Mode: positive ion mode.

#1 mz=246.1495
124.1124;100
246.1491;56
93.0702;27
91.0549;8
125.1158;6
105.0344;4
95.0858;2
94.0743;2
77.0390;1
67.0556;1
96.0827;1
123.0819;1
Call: Composition C15H20NO2+; not identified further. Class: Benzene and substituted derivatives. Observed at 3.8 min.
Fragment ions: 246.1491 C15H20NO2+ precursor | 124.1124 C8H14N+ (C7H6O2 lost) | 105.0344 C7H5O+ (C8H15NO lost) | 93.0702 C7H9+ (C8H11NO2 lost) | 91.0549 C7H7+ (C8H13NO2 lost)

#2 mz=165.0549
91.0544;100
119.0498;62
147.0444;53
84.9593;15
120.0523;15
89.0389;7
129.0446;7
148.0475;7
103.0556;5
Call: Composition C9H9O3+; not identified further. Observed at 2.1 min.
Fragment ions: 147.0444 C9H7O2+ (H2O lost) | 119.0498 C8H7O+ (CH2O2 lost) | 91.0544 C7H7+ (C2H2O3 lost) | 89.0389 C7H5+ (C2H4O3 lost)

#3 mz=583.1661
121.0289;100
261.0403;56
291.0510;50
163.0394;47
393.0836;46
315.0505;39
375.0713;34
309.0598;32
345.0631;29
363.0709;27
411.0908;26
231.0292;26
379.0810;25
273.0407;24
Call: C26H31O15+; most likely C26H30O15 as [M+H]+. No structure assigned. Observed at 3.2 min.
Possible structures for C26H30O15 [M+H]+ (probability): 12% O=C(CC(=O)c1c(O)c(C2OCC(O)C(O)C2O)c(O)c(C2OC(CO)C(O)C(O)C2O)c1O)c1ccc(O)cc1 | 88% other
Fragment ions: 393.0836 C18H17O10+ (C8H14O5 lost) | 375.0713 C18H15O9+ | 363.0709 C17H15O9+ | 315.0505 C16H11O7+ | 291.0510 C14H11O7+ | 273.0407 C14H9O6+ | 261.0403 C13H9O6+ | 231.0292 C12H7O5+ | 163.0394 C9H7O3+ | 121.0289 C7H5O2+

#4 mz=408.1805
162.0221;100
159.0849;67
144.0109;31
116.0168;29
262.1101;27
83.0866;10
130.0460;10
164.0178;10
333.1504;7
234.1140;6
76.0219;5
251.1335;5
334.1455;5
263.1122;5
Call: C16H30N3O7S+; most likely C16H29N3O7S as [M+H]+. No structure assigned. Observed at 2.9 min.
Possible structures for C16H29N3O7S [M+H]+ (probability): 30% CCCC(CCO)SCC(NC(=O)CCC(N)C(=O)O)C(=O)NCC(=O)O | 70% other
Fragment ions: 234.1140 C13H16NO3+ (C3H14N2O4S lost) | 164.0178 C8H6NOS+ | 162.0221 C5H8NO3S+ | 159.0849 C8H15OS+ | 144.0109 C5H6NO2S+ | 116.0168 C4H6NOS+ | 83.0866 C6H11+ | 76.0219 C2H6NS+

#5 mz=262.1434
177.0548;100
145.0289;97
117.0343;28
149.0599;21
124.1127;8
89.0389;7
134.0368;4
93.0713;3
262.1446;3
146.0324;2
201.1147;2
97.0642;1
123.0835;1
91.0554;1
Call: Composition C15H20NO3+; not identified further. Observed at 2.7 min.
Fragment ions: 262.1446 C15H20NO3+ precursor | 177.0548 C10H9O3+ (C5H11N lost) | 149.0599 C9H9O2+ (C6H11NO lost) | 145.0289 C9H5O2+ (C6H15NO lost) | 124.1127 C8H14N+ (C7H6O3 lost) | 117.0343 C8H5O+ (C7H15NO2 lost) | 89.0389 C7H5+ (C8H15NO3 lost)

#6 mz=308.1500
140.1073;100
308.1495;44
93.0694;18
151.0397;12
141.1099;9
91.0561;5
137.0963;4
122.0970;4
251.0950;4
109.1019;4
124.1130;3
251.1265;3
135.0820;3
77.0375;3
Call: C16H22NO5+; most likely C16H21NO5 as [M+H]+. No structure assigned. Class: Benzene and substituted derivatives. Observed at 3.5 min.
Possible structures for C16H21NO5 [M+H]+ (probability): 9% COc1ccc(C(=O)OC2CC3CC(O)C(C2)N3C)cc1O (in silico) | 6% COc1cc(C(=O)OC2CC3CC(O)C(C2)N3C)ccc1O (in silico) | 85% other
Fragment ions: 308.1495 C16H22NO5+ precursor | 151.0397 C8H7O3+ (C8H15NO2 lost) | 140.1073 C8H14NO+ (C8H8O4 lost) | 137.0963 C9H13O+ (C7H9NO4 lost) | 122.0970 C8H12N+ (C8H10O5 lost) | 93.0694 C7H9+

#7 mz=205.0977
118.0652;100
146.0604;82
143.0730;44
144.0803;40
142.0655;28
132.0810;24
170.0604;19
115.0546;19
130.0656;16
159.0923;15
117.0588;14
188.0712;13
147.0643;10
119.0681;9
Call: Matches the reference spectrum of Tryptophan. Formula C11H12N2O2, ion [M+H]+, structure NC(Cc1c[nH]c2ccccc12)C(=O)O. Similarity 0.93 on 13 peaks. Observed at 1.0 min.
Fragment ions: 188.0712 C11H10NO2+ (NH3 lost) | 170.0604 C11H8NO+ (H2O + NH3 lost) | 159.0923 C10H11N2+ tryptophan immonium | 146.0604 C9H8NO+ (C2H5NO lost) | 144.0803 C10H10N+ (CH3NO2 lost) | 143.0730 C10H9N+• | 142.0655 C10H8N+ (CH5NO2 lost) | 132.0810 C9H10N+ (*Cc1c[nH]c2ccccc12) | 130.0656 C9H8N+ indolylmethyl (quinolinium) | 118.0652 C8H8N+ (*c1c[nH]c2ccccc12) | 115.0546 C9H7+ (C2H6N2O2 lost)

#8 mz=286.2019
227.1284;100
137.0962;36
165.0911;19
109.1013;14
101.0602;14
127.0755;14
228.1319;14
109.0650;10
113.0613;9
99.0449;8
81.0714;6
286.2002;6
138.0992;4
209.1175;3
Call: Composition C15H28NO4+; not identified further. Observed at 3.7 min.
Fragment ions: 286.2002 C15H28NO4+ precursor | 227.1284 C12H19O4+ (C3H9N lost) | 137.0962 C9H13O+ (C6H15NO3 lost) | 127.0755 C7H11O2+ (C8H17NO2 lost) | 109.1013 C8H13+ (C7H15NO4 lost) | 109.0650 C7H9O+ (C8H19NO3 lost) | 101.0602 C5H9O2+ (C10H19NO2 lost) | 99.0449 C5H7O2+ (C10H21NO2 lost)

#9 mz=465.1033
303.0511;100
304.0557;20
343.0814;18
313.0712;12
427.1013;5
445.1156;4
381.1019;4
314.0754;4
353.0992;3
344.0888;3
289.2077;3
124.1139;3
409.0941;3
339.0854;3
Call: Composition C21H21O12+; not identified further. Class: Flavonoids. Observed at 3.9 min.
Fragment ions: 343.0814 C18H15O7+ (C3H6O5 lost) | 313.0712 C17H13O6+ (C4H8O6 lost) | 303.0511 C15H11O7+ (C6H10O5 lost)

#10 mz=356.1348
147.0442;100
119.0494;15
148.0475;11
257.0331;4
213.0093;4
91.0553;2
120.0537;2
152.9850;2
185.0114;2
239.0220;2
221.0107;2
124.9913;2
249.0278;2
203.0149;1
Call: C16H22NO8+; most likely C16H18O8 as [M+NH4]+. No structure assigned. Observed at 3.3 min.
Possible structures for C16H18O8 [M+NH4]+ (probability): 9% 4-P-Coumaroylquinic acid, O=C(C=Cc1ccc(O)cc1)OC1C(O)CC(O)(C(=O)O)CC1O | 7% O=C(C=Cc1ccc(O)cc1)OC1CC(O)(C(=O)O)CC(O)C1O | 84% other
Fragment ions: 147.0442 C9H7O2+ | 119.0494 C8H7O+

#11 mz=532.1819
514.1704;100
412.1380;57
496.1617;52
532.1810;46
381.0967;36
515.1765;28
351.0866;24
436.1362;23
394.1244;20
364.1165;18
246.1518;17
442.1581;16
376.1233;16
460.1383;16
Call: C26H30NO11+; most likely C26H29NO11 as [M+H]+. No structure assigned. Observed at 3.8 min.
Fragment ions: 532.1810 C26H30NO11+ precursor | 514.1704 C26H28NO10+ (H2O lost) | 496.1617 C26H26NO9+ (2 H2O lost) | 436.1362 C21H24O10+• | 412.1380 C19H24O10+• | 381.0967 C21H17O7+ (C5H13NO4 lost) | 376.1233 C15H22NO10+ (C11H8O lost) | 364.1165 C18H20O8+• | 351.0866 C20H15O6+ (C6H15NO5 lost)

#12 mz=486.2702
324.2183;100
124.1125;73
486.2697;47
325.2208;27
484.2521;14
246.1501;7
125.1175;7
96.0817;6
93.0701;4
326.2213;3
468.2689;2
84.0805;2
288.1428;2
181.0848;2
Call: Composition C24H40NO9+; not identified further. Observed at 3.8 min.
Fragment ions: 486.2697 C24H40NO9+ precursor | 324.2183 C18H30NO4+ (C6H10O5 lost) | 246.1501 C15H20NO2+ | 124.1125 C8H14N+ | 96.0817 C6H10N+ | 93.0701 C7H9+

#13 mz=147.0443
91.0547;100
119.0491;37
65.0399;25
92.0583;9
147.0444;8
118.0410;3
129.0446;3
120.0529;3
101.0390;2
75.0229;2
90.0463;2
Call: Composition C9H7O2+; not identified further. May be an in-source fragment of scan 10. Observed at 3.3 min.
Fragment ions: 147.0444 C9H7O2+ precursor | 119.0491 C8H7O+ (CO lost) | 91.0547 C7H7+ (C2O2 lost)

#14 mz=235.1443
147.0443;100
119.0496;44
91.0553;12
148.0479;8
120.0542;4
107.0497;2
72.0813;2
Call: C13H18N2O2, [M+H]+: Coumaroyl putrescin or an isomer (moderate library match). NCCCCNC(=O)C=Cc1ccc(O)cc1. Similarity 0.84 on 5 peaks. Observed at 0.8 min.
Fragment ions: 147.0443 C9H7O2+ (C4H12N2 lost) | 119.0496 C8H7O+ (C5H12N2O lost) | 91.0553 C7H7+ (C6H12N2O2 lost)

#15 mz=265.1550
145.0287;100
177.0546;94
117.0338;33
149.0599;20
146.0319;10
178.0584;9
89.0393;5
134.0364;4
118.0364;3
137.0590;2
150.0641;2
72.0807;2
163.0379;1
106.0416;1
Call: Feruloylputrescine, C14H20N2O3, [M+H]+, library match (level 2). SMILES COc1cc(C=CC(=O)NCCCCN)ccc1O. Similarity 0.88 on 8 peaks. Observed at 1.2 min.
Fragment ions: 177.0546 C10H9O3+ feruloyl acylium | 149.0599 C9H9O2+ (*C=Cc1ccc(O)c(OC)c1) | 145.0287 C9H5O2+ (C5H16N2O lost) | 117.0338 C8H5O+ (C6H16N2O2 lost) | 89.0393 C7H5+ (C7H16N2O3 lost) | 72.0807 C4H10N+ (*CCCCN)

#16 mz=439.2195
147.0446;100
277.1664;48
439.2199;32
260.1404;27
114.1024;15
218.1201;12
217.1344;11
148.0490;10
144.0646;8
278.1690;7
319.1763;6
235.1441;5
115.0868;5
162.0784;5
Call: C20H31N4O7+; most likely C20H30N4O7 as [M+H]+. No structure assigned. Observed at 2.1 min.
Possible structures for C20H30N4O7 [M+H]+ (probability): 15% N=C(NCCCCNC(=O)C=Cc1ccc(O)cc1)NC1OC(CO)C(O)C(O)C1O (in silico) | 85% other
Fragment ions: 439.2199 C20H31N4O7+ precursor | 277.1664 C14H21N4O2+ (C6H10O5 lost) | 260.1404 C14H18N3O2+ (C6H13NO5 lost) | 235.1441 C13H19N2O2+ | 217.1344 C13H17N2O+ | 147.0446 C9H7O2+ | 115.0868 C5H11N2O+ | 114.1024 C5H12N3+

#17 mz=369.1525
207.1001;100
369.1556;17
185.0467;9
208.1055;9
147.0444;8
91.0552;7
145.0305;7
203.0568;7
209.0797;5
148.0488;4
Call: C16H26NaO8+; most likely C16H26O8 as [M+Na]+. No structure assigned. Observed at 3.6 min.
Fragment ions: 369.1556 C16H26NaO8+ precursor | 209.0797 C9H14NaO4+ (C7H12O4 lost) | 207.1001 C10H16NaO3+ (C6H10O5 lost) | 147.0444 C9H7O2+ | 91.0552 C7H7+

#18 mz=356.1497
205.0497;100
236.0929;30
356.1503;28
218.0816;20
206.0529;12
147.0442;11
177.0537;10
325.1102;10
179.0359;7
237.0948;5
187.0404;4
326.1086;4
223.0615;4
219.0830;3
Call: C20H22NO5+; most likely C20H21NO5 as [M+H]+. No structure assigned. Observed at 4.2 min.
Possible structures for C20H21NO5 [M+H]+ (probability): 12% CN1CCCC1c1c(O)cc2c(c1O)C(=O)CC(c1ccc(O)cc1)O2 (in silico) | 88% other
Fragment ions: 356.1503 C20H22NO5+ precursor | 236.0929 C12H14NO4+ (C8H8O lost) | 218.0816 C12H12NO3+ (C8H10O2 lost) | 205.0497 C11H9O4+ (C9H13NO lost) | 147.0442 C9H7O2+

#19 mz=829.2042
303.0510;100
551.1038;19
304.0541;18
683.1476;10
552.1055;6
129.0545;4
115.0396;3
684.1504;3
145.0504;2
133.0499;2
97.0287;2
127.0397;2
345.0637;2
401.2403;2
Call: Level 3: related to the [M+H]+ ion of Quercetin-3-(2''-Apiosyl-6''rhamnosylglucoside), CC1OC(OCC2OC(Oc3c(-c4ccc(O)c(O)c4)oc4cc(O)cc(O)c4c3=O)C(O)C(O)C2O)C(OC2OCC(O)(CO)C2O)C(O)C1O, with +C3H2O3 (+86.0004 Da). Ion C35H41O23+, neutral C35H40O23. Treat the relationship as a lead only. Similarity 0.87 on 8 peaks. Observed at 3.7 min.
Fragment ions: 551.1038 C24H23O15+ | 303.0510 C15H11O7+ | 145.0504 C6H9O4+ | 133.0499 C5H9O4+ | 129.0545 C6H9O3+ | 115.0396 C5H7O3+ | 97.0287 C5H5O2+

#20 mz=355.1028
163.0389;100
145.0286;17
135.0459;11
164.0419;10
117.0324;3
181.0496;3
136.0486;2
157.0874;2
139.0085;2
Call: Putatively Chlorogenic Acid (C16H18O9, [M+H]+): O=C(C=Cc1ccc(O)c(O)c1)OC1CC(O)(C(=O)O)CC(O)C1O Ambiguous: Cryptochlorogenic acid (O=C(C=Cc1ccc(O)c(O)c1)OC1C(O)CC(O)(C(=O)O)CC1O) fits too. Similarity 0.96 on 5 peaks. Observed at 2.4 min.
Fragment ions: 163.0389 C9H7O3+ (C7H12O6 lost) | 145.0286 C9H5O2+

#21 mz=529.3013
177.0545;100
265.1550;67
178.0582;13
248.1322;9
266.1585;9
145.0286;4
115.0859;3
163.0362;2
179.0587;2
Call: Composition C28H41N4O6+; not identified further. Class: Cinnamic acids and derivatives. Observed at 2.4 min.
Fragment ions: 265.1550 C14H21N2O3+ | 177.0545 C10H9O3+ | 145.0286 C9H5O2+

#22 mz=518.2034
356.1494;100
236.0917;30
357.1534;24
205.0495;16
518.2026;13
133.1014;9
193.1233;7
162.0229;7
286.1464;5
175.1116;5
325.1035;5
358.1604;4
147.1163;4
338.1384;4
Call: C26H32NO10+; most likely C26H31NO10 as [M+H]+. No structure assigned. Observed at 3.7 min.
Fragment ions: 518.2026 C26H32NO10+ precursor | 356.1494 C20H22NO5+ (C6H10O5 lost) | 236.0917 C12H14NO4+ | 205.0495 C11H9O4+ | 193.1233 C12H17O2+ | 175.1116 C12H15O+ | 133.1014 C10H13+

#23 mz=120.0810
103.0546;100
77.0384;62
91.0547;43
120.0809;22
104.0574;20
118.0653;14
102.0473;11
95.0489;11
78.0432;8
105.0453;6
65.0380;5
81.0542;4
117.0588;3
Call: Composition C8H10N+; not identified further. May be an in-source fragment. Observed at 0.5 min.
Fragment ions: 120.0809 C8H10N+ precursor | 103.0546 C8H7+ (NH3 lost) | 102.0473 C8H6+• | 91.0547 C7H7+ (CH3N lost) | 77.0384 C6H5+ (C2H5N lost) | 65.0380 C5H5+ (C3H5N lost)

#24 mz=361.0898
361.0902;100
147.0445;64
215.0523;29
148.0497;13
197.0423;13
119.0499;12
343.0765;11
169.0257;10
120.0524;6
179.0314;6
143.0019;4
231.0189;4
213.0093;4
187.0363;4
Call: Level 3: C16H18O8 | [M+Na]+ | 1,3,4-trihydroxy-5-[(E)-3-(4-hydroxyphenyl)prop-2-enoyl]oxycyclohexane-1-carboxylic acid or isomer | O=C(C=Cc1ccc(O)cc1)OC1CC(O)(C(=O)O)CC(O)C1O. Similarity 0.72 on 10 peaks. Observed at 3.3 min.
Fragment ions: 361.0902 C16H18NaO8+ precursor | 215.0523 C7H12NaO6+ (C9H6O2 lost) | 197.0423 C7H10NaO5+ (C9H8O3 lost) | 187.0363 C9H8NaO3+ (C7H10O5 lost) | 179.0314 C7H8NaO4+ (C9H10O4 lost) | 169.0257 C9H6NaO2+ (C7H12O6 lost) | 147.0445 C9H7O2+ | 119.0499 C8H7O+

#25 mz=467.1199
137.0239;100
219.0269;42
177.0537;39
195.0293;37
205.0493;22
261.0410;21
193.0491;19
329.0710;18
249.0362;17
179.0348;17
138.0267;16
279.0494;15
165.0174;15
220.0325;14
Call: C21H23O12+; most likely C21H22O12 as [M+H]+. No structure assigned. Observed at 3.0 min.
Fragment ions: 329.0710 C10H17O12+ (C11H6 lost) | 279.0494 C13H11O7+ (C8H12O5 lost) | 261.0410 C13H9O6+ | 205.0493 C11H9O4+ | 195.0293 C9H7O5+ | 193.0491 C10H9O4+ | 179.0348 C9H7O4+ | 137.0239 C7H5O3+

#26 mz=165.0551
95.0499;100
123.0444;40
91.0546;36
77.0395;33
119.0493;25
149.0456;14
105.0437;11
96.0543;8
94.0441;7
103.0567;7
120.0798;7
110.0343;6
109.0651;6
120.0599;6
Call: Composition C9H9O3+; not identified further. Observed at 0.3 min.
Fragment ions: 123.0444 C7H7O2+ (C2H2O lost) | 119.0493 C8H7O+ (CH2O2 lost) | 109.0651 C7H9O+ (C2O2 lost) | 95.0499 C6H7O+ (C3H2O2 lost) | 91.0546 C7H7+ (C2H2O3 lost) | 77.0395 C6H5+ (C3H4O3 lost)

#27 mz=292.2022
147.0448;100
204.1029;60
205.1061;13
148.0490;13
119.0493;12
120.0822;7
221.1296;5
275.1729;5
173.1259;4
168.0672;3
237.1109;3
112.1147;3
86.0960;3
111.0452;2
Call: C16H26N3O2+; most likely C16H25N3O2 as [M+H]+. No structure assigned. Observed at 0.6 min.
Possible structures for C16H25N3O2 [M+H]+ (probability): 18% p-Coumaroyl spermidine, NCCCNCCCCNC(=O)C=Cc1ccc(O)cc1 | 16% NCCCCNCCCNC(=O)C=Cc1ccc(O)cc1 (in silico) | 66% other
Fragment ions: 221.1296 C12H17N2O2+ (C4H9N lost) | 204.1029 C12H14NO2+ (C4H12N2 lost) | 147.0448 C9H7O2+ (C7H19N3 lost) | 119.0493 C8H7O+ (C8H19N3O lost)

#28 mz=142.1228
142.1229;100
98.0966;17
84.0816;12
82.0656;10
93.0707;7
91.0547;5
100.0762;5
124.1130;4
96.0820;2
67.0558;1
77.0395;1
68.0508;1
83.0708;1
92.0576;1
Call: Composition C8H16NO+; not identified further. Observed at 0.3 min.
Fragment ions: 142.1229 C8H16NO+ precursor | 124.1130 C8H14N+ (H2O lost) | 100.0762 C5H10NO+ (C3H6 lost) | 98.0966 C6H12N+ (C2H4O lost) | 96.0820 C6H10N+ (C2H6O lost) | 93.0707 C7H9+ (CH7NO lost) | 84.0816 C5H10N+ (C3H6O lost) | 82.0656 C5H8N+ (C3H8O lost) | 77.0395 C6H5+ (C2H11NO lost)

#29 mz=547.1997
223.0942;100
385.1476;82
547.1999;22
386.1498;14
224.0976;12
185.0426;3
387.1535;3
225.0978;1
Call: C22H36NaO14+; most likely C22H36O14 as [M+Na]+. No structure assigned. Observed at 3.4 min.
Fragment ions: 547.1999 C22H36NaO14+ precursor | 385.1476 C16H26NaO9+ (C6H10O5 lost) | 223.0942 C10H16NaO4+

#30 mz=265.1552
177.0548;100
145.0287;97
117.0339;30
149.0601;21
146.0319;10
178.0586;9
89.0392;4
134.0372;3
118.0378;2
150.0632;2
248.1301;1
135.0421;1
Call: [M+H]+, C14H20N2O3, NCCCCNC(=O)C=Cc1ccc(O)c(OC)c1, Feruloylputrescine [level 2]. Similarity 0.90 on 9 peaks. Observed at 2.4 min.
Fragment ions: 177.0548 C10H9O3+ feruloyl acylium | 149.0601 C9H9O2+ (*C=Cc1ccc(O)c(OC)c1) | 145.0287 C9H5O2+ (C5H16N2O lost) | 117.0339 C8H5O+ (C6H16N2O2 lost) | 89.0392 C7H5+ (C7H16N2O3 lost)

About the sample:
Species named by the depositors: Homo sapiens
Acquired on: maXis
Extract: ethanol
Material: green.pepper
Method: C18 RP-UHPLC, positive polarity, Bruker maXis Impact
Data set: CIAO C18-LC-MS/MS Positive Polarity
MassIVE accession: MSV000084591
